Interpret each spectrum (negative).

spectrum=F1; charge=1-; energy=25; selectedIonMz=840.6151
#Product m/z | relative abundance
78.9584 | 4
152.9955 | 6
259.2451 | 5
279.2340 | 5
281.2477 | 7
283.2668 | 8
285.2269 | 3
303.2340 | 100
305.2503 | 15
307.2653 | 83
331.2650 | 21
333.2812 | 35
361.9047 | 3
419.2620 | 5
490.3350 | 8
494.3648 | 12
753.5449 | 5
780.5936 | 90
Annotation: Lipid PC O-38:4 (C46H86NO7P, [M+HCOO]-); chains and positions are not fixed. Eluted at 691 s.
Annotated peaks: 78.9584: O3P-; 152.9955: C3H6O5P-; 279.2340: C18H31O2-; 303.2340: C20H31O2-; 305.2503: C20H33O2-; 307.2653: C20H35O2-; 331.2650: C22H35O2-; 333.2812: C22H37O2-; 753.5449: C43H78O8P- (C4H9NO lost); 780.5936: C45H83NO7P- (C2H4O2 lost)

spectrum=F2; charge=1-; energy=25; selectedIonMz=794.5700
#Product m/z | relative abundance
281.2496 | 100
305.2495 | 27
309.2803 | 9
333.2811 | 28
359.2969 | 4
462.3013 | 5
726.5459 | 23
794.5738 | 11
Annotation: Likely formula C45H82NO8P ([M-H]-, ion C45H81NO8P-). Eluted at 691 s.
Annotated peaks: 281.2496: C18H33O2-; 305.2495: C20H33O2-; 309.2803: C20H37O2-; 333.2811: C22H37O2-; 462.3013: C23H45NO6P-; 726.5459: C41H77NO7P- (C4H4O lost); 794.5738: precursor

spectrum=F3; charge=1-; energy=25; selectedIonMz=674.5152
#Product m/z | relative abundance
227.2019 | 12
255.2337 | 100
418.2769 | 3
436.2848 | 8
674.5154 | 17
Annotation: Composition C37H73NO7P-; not identified further. Eluted at 690 s.
Annotated peaks: 227.2019: C14H27O2-; 255.2337: C16H31O2-; 436.2848: C21H43NO6P-; 674.5154: precursor

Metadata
Source: Homo sapiens
Acquired on: ABI Sciex 6600 TripleTOF
Sample: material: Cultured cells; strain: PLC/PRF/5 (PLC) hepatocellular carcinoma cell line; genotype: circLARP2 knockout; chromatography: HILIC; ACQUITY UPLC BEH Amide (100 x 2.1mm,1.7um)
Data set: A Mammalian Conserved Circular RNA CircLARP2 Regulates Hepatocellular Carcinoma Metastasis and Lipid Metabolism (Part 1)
